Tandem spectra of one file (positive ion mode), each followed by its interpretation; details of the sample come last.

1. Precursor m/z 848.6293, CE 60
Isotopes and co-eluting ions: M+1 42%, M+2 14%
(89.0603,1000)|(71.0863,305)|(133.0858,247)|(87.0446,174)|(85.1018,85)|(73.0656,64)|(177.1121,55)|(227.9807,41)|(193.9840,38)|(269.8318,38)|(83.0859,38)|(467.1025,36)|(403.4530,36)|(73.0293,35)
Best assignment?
Ion C42H90NO15+, likely [M+NH4]+ of C42H86O15; structure open. Class: Organooxygen compounds. RT 11.3 min.
Peaks: 177.1121 = C8H17O4+; 133.0858 = C6H13O3+; 89.0603 = C4H9O2+; 87.0446 = C4H7O2+; 85.1018 = C6H13+; 73.0656 = C4H9O+; 71.0863 = C5H11+
Ranked candidates for C42H86O15 [M+NH4]+: CCCCCCCCCCCCCCOCCOCCOCCOCCOCCOCCOCCOCCOCCOCCOCCOCCOCCOCCO: 30%; something else: 70%

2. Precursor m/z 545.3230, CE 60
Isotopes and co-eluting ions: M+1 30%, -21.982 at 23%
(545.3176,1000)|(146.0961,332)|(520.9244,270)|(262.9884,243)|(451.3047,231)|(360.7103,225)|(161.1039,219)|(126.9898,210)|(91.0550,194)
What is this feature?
No confident match or formula. RT 12.3 min.

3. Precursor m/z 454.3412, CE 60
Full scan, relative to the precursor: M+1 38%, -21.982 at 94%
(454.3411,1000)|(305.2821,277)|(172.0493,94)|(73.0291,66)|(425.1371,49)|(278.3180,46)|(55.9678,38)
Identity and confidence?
Unassigned. RT 12.3 min.

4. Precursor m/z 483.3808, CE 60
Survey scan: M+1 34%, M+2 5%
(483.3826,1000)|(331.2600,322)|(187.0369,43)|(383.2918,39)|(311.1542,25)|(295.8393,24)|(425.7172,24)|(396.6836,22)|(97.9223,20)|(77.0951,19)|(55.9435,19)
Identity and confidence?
Unknown. RT 11.3 min.

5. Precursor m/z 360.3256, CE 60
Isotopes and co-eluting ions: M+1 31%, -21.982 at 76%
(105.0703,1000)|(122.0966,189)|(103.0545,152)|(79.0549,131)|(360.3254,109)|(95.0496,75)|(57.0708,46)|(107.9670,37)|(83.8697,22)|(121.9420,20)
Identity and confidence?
Ion C24H42NO+, likely [M+H]+ of C24H41NO; structure open. Class: Fatty Acyls. RT 12.6 min.
Peaks: 360.3254 = C24H42NO+ precursor; 122.0966 = C8H12N+; 105.0703 = C8H9+; 103.0545 = C8H7+; 95.0496 = C6H7O+; 79.0549 = C6H7+; 57.0708 = C4H9+
Ranked candidates for C24H41NO [M+H]+: C16 0 N-Acyl 2-phenylethylamine, CCCCCCCCCCCCCCCC(=O)NCCc1ccccc1: 30%; something else: 70%

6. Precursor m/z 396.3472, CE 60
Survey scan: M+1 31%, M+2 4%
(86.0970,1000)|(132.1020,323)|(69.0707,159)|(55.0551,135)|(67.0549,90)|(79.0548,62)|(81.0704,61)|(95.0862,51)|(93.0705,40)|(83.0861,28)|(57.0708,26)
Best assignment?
Ion C24H46NO3+, likely [M+H]+ of C24H45NO3; structure open. Class: Carboxylic acids and derivatives. RT 11.7 min.
Peaks: 132.1020 = C6H14NO2+; 95.0862 = C7H11+; 86.0970 = C5H12N+; 81.0704 = C6H9+; 79.0548 = C6H7+; 69.0707 = C5H9+; 67.0549 = C5H7+; 55.0551 = C4H7+

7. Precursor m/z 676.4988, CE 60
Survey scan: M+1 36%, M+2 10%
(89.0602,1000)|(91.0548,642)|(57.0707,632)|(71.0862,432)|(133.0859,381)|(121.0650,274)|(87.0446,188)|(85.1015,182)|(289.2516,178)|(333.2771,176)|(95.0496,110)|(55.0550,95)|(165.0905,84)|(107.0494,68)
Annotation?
Ion C36H70NO10+, likely [M+NH4]+ of C36H66O10; structure open. Class: Phenol ethers. RT 11.3 min.
Peaks: 121.0650 = C8H9O+; 107.0494 = C7H7O+; 95.0496 = C6H7O+; 91.0548 = C7H7+; 87.0446 = C4H7O2+; 85.1015 = C6H13+; 71.0862 = C5H11+; 57.0707 = C4H9+; 55.0550 = C4H7+
Ranked candidates for C36H66O10 [M+NH4]+: CCCCCCCCCCCCc1ccc(OCCOCCOCCOCCOCCOCCOCCOCCOCCO)cc1: 47%; CCCCCCCCCCc1ccc(OCCCCOCCOCCOCCOCCOCCOCCOCCOCCO)cc1 (in silico): 3%; something else: 50%

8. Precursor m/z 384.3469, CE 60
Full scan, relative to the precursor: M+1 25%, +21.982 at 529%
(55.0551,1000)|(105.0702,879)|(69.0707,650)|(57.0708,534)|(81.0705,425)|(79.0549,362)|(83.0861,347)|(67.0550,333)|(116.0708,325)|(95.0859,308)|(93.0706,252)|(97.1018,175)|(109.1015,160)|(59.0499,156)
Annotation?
The ion is C23H46NO3+. RT 11.9 min.
Peaks: 116.0708 = C5H10NO2+; 109.1015 = C8H13+; 105.0702 = C8H9+; 97.1018 = C7H13+; 95.0859 = C7H11+; 93.0706 = C7H9+; 83.0861 = C6H11+; 81.0705 = C6H9+; 79.0549 = C6H7+; 69.0707 = C5H9+; 67.0550 = C5H7+; 59.0499 = C3H7O+; 57.0708 = C4H9+; 55.0551 = C4H7+

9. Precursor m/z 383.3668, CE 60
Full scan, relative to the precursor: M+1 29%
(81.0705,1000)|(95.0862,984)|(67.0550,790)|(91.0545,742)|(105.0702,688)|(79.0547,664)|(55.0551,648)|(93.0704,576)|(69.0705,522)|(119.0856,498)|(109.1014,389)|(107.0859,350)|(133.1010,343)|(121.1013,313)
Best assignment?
The ion is C28H47+. Class: Steroids and steroid derivatives. RT 12.5 min.
Peaks: 133.1010 = C10H13+; 121.1013 = C9H13+; 119.0856 = C9H11+; 109.1014 = C8H13+; 107.0859 = C8H11+; 105.0702 = C8H9+; 95.0862 = C7H11+; 93.0704 = C7H9+; 91.0545 = C7H7+; 81.0705 = C6H9+; 79.0547 = C6H7+; 69.0705 = C5H9+; 67.0550 = C5H7+; 55.0551 = C4H7+
Ranked candidates: Campesterol, CC(C)C(C)CCC(C)C1CCC2C3CC=C4CC(O)CCC4(C)C3CCC12C as [M+H-H2O]+: 26%; 6alpha-hydroxycampestanol, CC(C)C(C)CCC(C)C1CCC2C3CC(O)C4CC(O)CCC4(C)C3CCC12C as [M+H-2H2O]+: 4%; something else: 70%

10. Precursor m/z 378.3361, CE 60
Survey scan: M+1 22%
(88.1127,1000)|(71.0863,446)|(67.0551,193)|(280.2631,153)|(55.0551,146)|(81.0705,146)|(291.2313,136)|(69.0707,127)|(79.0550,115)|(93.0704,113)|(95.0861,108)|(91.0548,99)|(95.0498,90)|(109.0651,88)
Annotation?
Ion C24H44NO2+, likely [M+H]+ of C24H43NO2; structure open. Class: Fatty Acyls. RT 11.8 min.
Peaks: 109.0651 = C7H9O+; 95.0861 = C7H11+; 95.0498 = C6H7O+; 93.0704 = C7H9+; 91.0548 = C7H7+; 88.1127 = C5H14N+; 81.0705 = C6H9+; 79.0550 = C6H7+; 71.0863 = C5H11+; 69.0707 = C5H9+; 67.0551 = C5H7+; 55.0551 = C4H7+

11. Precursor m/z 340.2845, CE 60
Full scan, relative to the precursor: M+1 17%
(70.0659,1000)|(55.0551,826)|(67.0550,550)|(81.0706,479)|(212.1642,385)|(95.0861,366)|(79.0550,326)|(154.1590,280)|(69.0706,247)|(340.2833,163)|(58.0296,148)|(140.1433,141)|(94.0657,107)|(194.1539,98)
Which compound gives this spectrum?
The ion is C20H38NO3+. RT 12.0 min.
Peaks: 340.2833 = C20H38NO3+ precursor; 194.1539 = C12H20NO+; 154.1590 = C10H20N+; 140.1433 = C9H18N+; 95.0861 = C7H11+; 94.0657 = C6H8N+; 81.0706 = C6H9+; 79.0550 = C6H7+; 70.0659 = C4H8N+; 69.0706 = C5H9+; 67.0550 = C5H7+; 58.0296 = C2H4NO+; 55.0551 = C4H7+

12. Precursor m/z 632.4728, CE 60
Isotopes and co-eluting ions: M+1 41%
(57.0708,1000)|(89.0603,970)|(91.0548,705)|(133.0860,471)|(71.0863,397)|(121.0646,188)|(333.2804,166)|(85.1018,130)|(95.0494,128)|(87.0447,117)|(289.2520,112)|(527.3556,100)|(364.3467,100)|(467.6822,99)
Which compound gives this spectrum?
Ion C34H66NO9+, likely [M+NH4]+ of C34H62O9; structure open. Class: Phenol ethers. RT 11.3 min.
Peaks: 333.2804 = C22H37O2+; 121.0646 = C8H9O+; 95.0494 = C6H7O+; 91.0548 = C7H7+; 87.0447 = C4H7O2+; 85.1018 = C6H13+; 71.0863 = C5H11+; 57.0708 = C4H9+
Ranked candidates for C34H62O9 [M+NH4]+: CCCCCCCCCCCCc1ccc(OCCOCCOCCOCCOCCOCCOCCOCCO)cc1 (in silico): 15%; CCCCCCCCCCc1ccc(OCCCCOCCOCCOCCOCCOCCOCCOCCO)cc1 (in silico): 3%; something else: 82%

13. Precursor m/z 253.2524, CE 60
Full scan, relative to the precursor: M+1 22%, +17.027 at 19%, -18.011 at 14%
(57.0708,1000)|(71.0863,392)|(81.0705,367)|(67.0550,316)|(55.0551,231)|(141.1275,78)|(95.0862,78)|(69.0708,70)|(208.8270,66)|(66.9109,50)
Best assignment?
The ion is C17H33O+. RT 11.5 min.
Peaks: 141.1275 = C9H17O+; 95.0862 = C7H11+; 81.0705 = C6H9+; 71.0863 = C5H11+; 69.0708 = C5H9+; 67.0550 = C5H7+; 57.0708 = C4H9+; 55.0551 = C4H7+

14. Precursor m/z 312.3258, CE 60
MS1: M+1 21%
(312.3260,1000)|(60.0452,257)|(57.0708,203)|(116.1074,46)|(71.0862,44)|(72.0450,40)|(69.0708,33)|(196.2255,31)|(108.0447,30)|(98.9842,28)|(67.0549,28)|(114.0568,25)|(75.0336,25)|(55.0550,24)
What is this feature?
Ion C20H42NO+, likely [M+H]+ of C20H41NO; structure open. RT 13.0 min.
Peaks: 312.3260 = C20H42NO+ precursor; 116.1074 = C6H14NO+; 72.0450 = C3H6NO+; 71.0862 = C5H11+; 69.0708 = C5H9+; 67.0549 = C5H7+; 60.0452 = C2H6NO+; 57.0708 = C4H9+; 55.0550 = C4H7+

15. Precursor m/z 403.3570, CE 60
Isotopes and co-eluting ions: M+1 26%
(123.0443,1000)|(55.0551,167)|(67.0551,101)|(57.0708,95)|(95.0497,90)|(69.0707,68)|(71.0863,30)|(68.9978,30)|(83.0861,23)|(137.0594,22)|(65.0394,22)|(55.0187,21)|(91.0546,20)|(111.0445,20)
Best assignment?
The ion is C27H47O2+. RT 11.8 min.
Peaks: 123.0443 = C7H7O2+; 95.0497 = C6H7O+; 69.0707 = C5H9+; 67.0551 = C5H7+; 57.0708 = C4H9+; 55.0551 = C4H7+
Ranked candidates for C27H46O2 [M+H]+: 2-henicos-1-enylbenzene-1,3-diol, CCCCCCCCCCCCCCCCCCCC=Cc1c(O)cccc1O: 14%; CCCCCCCCCCCCCCCCCCCCCC1=CC(=O)C=CC1=O (in silico): 5%; something else: 81%

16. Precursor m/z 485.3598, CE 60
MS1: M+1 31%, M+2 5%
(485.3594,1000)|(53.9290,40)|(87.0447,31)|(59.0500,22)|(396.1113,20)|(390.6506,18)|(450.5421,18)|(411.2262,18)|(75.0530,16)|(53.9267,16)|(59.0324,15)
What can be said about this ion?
No annotation. RT 11.9 min.

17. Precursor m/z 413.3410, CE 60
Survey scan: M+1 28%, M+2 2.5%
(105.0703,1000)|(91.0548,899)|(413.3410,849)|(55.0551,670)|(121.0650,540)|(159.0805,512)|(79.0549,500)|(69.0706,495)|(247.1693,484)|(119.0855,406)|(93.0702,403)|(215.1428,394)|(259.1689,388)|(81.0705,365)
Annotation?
The ion is C28H45O2+. RT 11.4 min.
Peaks: 413.3410 = C28H45O2+ precursor; 159.0805 = C11H11O+; 121.0650 = C8H9O+; 119.0855 = C9H11+; 105.0703 = C8H9+; 93.0702 = C7H9+; 91.0548 = C7H7+; 81.0705 = C6H9+; 79.0549 = C6H7+; 69.0706 = C5H9+; 55.0551 = C4H7+

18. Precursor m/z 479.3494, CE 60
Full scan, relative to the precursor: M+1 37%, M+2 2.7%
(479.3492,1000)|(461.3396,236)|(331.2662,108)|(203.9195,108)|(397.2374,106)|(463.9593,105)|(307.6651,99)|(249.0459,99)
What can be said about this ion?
No annotation. RT 11.9 min.

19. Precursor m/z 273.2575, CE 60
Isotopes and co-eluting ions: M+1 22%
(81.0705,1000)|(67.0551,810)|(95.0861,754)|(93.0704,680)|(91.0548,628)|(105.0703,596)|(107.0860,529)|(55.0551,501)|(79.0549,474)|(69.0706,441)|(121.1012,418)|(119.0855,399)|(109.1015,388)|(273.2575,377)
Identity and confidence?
The ion is C20H33+. RT 11.5 min.
Peaks: 273.2575 = C20H33+ precursor; 121.1012 = C9H13+; 119.0855 = C9H11+; 109.1015 = C8H13+; 107.0860 = C8H11+; 105.0703 = C8H9+; 95.0861 = C7H11+; 93.0704 = C7H9+; 91.0548 = C7H7+; 81.0705 = C6H9+; 79.0549 = C6H7+; 69.0706 = C5H9+; 67.0551 = C5H7+; 55.0551 = C4H7+

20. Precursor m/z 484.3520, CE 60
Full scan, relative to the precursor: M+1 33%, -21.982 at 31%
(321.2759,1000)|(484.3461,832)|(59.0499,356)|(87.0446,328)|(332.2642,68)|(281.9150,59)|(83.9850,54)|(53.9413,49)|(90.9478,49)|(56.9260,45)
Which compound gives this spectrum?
Unknown. RT 11.3 min.

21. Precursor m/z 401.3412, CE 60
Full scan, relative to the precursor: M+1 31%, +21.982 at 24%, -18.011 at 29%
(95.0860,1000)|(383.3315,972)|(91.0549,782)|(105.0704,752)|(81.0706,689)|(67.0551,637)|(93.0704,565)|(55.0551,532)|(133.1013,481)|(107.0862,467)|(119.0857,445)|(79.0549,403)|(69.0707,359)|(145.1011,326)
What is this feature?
The ion is C27H45O2+. Class: Steroids and steroid derivatives. RT 12.4 min.
Peaks: 383.3315 = C27H43O+ (H2O lost); 145.1011 = C11H13+; 133.1013 = C10H13+; 119.0857 = C9H11+; 107.0862 = C8H11+; 105.0704 = C8H9+; 95.0860 = C7H11+; 93.0704 = C7H9+; 91.0549 = C7H7+; 81.0706 = C6H9+; 79.0549 = C6H7+; 69.0707 = C5H9+; 67.0551 = C5H7+; 55.0551 = C4H7+
Ranked candidates for C27H44O2 [M+H]+: alfacalcidol, C=C1C(=CC=C2CCCC3(C)C2CCC3C(C)CCCC(C)C)CC(O)CC1O: 20%; Calcidiol, C=C1CCC(O)CC1=CC=C1CCCC2(C)C1CCC2C(C)CCCC(C)(C)O: 9%; C=C1C(=CC=C2CCCC3(C)C2CCC3C(C)CCCC(C)(C)O)CCCC1O: 6%; C=C1CC(O)C(O)CC1=CC=C1CCCC2(C)C1CCC2C(C)CCCC(C)C: 6%; something else: 59%

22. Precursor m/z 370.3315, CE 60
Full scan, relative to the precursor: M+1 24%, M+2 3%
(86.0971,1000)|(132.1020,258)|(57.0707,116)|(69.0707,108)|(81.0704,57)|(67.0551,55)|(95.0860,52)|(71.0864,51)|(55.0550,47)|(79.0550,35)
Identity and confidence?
Ion C22H44NO3+, likely [M+H]+ of C22H43NO3; structure open. Class: Carboxylic acids and derivatives. RT 11.5 min.
Peaks: 132.1020 = C6H14NO2+; 95.0860 = C7H11+; 86.0971 = C5H12N+; 81.0704 = C6H9+; 71.0864 = C5H11+; 69.0707 = C5H9+; 67.0551 = C5H7+; 57.0707 = C4H9+; 55.0550 = C4H7+
Ranked candidates for C22H43NO3 [M+H]+: Leu-C16:0, CCCCCCCCCCCCCCCC(=O)NC(CC(C)C)C(=O)O: 30%; N-Palmitoyl isoleucine, CCCCCCCCCCCCCCCC(=O)NC(C(=O)O)C(C)CC: 9%; something else: 61%

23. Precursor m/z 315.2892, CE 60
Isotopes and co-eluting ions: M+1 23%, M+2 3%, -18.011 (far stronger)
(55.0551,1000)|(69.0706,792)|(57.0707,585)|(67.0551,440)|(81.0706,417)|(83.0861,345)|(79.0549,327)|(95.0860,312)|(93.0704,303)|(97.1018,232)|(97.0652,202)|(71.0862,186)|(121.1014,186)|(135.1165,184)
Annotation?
Ion C19H39O3+, likely [M+H]+ of C19H38O3; structure open. Class: Fatty Acyls. RT 11.3 min.
Peaks: 135.1165 = C10H15+; 121.1014 = C9H13+; 97.1018 = C7H13+; 97.0652 = C6H9O+; 95.0860 = C7H11+; 93.0704 = C7H9+; 83.0861 = C6H11+; 81.0706 = C6H9+; 79.0549 = C6H7+; 71.0862 = C5H11+; 69.0706 = C5H9+; 67.0551 = C5H7+; 57.0707 = C4H9+; 55.0551 = C4H7+
Ranked candidates for C19H38O3 [M+H]+: methyl (9R)-9-hydroxyoctadecanoate, CCCCCCCCCC(O)CCCCCCCC(=O)OC: 5%; methyl 11-hydroxyoctadecanoate, CCCCCCCC(O)CCCCCCCCCC(=O)OC: 4%; methyl 10-hydroxyoctadecanoate, CCCCCCCCC(O)CCCCCCCCC(=O)OC: 4%; methyl 8-hydroxyoctadecanoate, CCCCCCCCCCC(O)CCCCCCC(=O)OC: 4%; something else: 83%

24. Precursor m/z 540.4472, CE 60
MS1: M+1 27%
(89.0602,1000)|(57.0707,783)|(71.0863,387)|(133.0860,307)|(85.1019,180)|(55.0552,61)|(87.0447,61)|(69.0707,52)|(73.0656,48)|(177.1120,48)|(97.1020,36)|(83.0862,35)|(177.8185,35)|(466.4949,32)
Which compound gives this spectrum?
Ion C28H62NO8+, likely [M+NH4]+ of C28H58O8; structure open. Class: Organooxygen compounds. RT 11.5 min.
Peaks: 87.0447 = C4H7O2+; 85.1019 = C6H13+; 73.0656 = C4H9O+; 71.0863 = C5H11+; 69.0707 = C5H9+; 57.0707 = C4H9+; 55.0552 = C4H7+
Ranked candidates for C28H58O8 [M+NH4]+: CCCCCCCCCCCCCCOCCOCCOCCOCCOCCOCCOCCO: 48%; something else: 52%

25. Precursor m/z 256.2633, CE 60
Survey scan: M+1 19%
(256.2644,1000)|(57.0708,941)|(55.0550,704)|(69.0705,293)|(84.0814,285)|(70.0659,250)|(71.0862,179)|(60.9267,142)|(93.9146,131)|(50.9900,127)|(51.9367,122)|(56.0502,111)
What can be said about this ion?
Ion C16H34NO+, likely [M+H]+ of C16H33NO; structure open. RT 12.4 min.
Peaks: 256.2644 = C16H34NO+ precursor; 84.0814 = C5H10N+; 71.0862 = C5H11+; 70.0659 = C4H8N+; 69.0705 = C5H9+; 57.0708 = C4H9+; 56.0502 = C3H6N+; 55.0550 = C4H7+
Ranked candidates for C16H33NO [M+H]+: 1-nitrosohexadecane, CCCCCCCCCCCCCCCCN=O: 23%; something else: 77%

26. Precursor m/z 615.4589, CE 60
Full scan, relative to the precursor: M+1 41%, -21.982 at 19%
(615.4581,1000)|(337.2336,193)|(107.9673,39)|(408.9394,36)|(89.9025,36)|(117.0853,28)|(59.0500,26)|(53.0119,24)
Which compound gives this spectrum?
No confident match or formula. RT 12.0 min.

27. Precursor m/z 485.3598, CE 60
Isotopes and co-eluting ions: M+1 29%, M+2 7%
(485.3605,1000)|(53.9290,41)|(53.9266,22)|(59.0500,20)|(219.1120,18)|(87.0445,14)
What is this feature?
Not annotated. RT 11.6 min.

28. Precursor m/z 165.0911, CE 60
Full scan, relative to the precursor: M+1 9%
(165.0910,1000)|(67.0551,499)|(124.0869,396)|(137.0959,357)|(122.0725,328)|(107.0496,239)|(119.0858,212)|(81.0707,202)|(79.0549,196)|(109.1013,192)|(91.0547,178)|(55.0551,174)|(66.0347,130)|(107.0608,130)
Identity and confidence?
The ion is C10H13O2+. RT 12.2 min.
Peaks: 165.0910 = C10H13O2+ precursor; 137.0959 = C9H13O+ (CO lost); 122.0725 = C8H10O+•; 119.0858 = C9H11+ (CH2O2 lost); 109.1013 = C8H13+ (C2O2 lost); 107.0496 = C7H7O+ (C3H6O lost); 91.0547 = C7H7+ (C3H6O2 lost); 81.0707 = C6H9+ (C4H4O2 lost); 79.0549 = C6H7+ (C4H6O2 lost); 67.0551 = C5H7+ (C5H6O2 lost); 55.0551 = C4H7+
Ranked candidates for C10H12O2 [M+H]+: Duroquinone, CC1=C(C)C(=O)C(C)=C(C)C1=O: 30%; something else: 70%

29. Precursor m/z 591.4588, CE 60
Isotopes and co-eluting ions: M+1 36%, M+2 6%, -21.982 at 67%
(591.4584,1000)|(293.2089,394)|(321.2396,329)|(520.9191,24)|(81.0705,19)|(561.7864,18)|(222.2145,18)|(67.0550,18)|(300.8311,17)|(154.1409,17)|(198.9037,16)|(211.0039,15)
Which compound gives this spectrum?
No confident match or formula. RT 11.3 min.

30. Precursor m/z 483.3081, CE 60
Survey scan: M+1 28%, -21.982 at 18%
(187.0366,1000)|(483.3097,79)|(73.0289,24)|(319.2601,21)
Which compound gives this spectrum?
Unknown. RT 11.6 min.

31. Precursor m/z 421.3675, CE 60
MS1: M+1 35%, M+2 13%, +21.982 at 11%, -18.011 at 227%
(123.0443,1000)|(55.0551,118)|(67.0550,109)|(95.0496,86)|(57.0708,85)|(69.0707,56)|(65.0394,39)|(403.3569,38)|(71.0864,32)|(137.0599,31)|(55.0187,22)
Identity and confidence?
Ion C27H49O3+, likely [M+H]+ of C27H48O3; structure open. RT 11.8 min.
Peaks: 123.0443 = C7H7O2+; 95.0496 = C6H7O+; 69.0707 = C5H9+; 67.0550 = C5H7+; 57.0708 = C4H9+; 55.0551 = C4H7+
Ranked candidates for C27H48O3 [M+H]+: 5-(2-hydroxyhenicosyl)benzene-1,3-diol, CCCCCCCCCCCCCCCCCCCC(O)Cc1cc(O)cc(O)c1 (in silico): 14%; (2,4-didecoxyphenyl)methanol, CCCCCCCCCCOc1ccc(CO)c(OCCCCCCCCCC)c1: 4%; CCCCCCC(O)CCCCCCCCCCCCCCc1cc(O)cc(O)c1 (in silico): 3%; something else: 79%

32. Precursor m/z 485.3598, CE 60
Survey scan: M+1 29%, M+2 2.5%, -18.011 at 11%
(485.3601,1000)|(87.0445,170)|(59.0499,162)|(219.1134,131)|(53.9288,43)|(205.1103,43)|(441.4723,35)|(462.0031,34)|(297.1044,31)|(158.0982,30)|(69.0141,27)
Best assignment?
No annotation. RT 12.0 min.

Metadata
Organism: Rattus norvegicus
Mass spectrometer: Thermo Q Exactive Orbitrap
Material: feces
Health: CCl4-induced liver fibrosis
Time: 2 weeks
Dose: 100 mg/kg body weight
This injection: treatment: 40% CCl4 + corn oil(Two times each week); sample source: Sily
Project: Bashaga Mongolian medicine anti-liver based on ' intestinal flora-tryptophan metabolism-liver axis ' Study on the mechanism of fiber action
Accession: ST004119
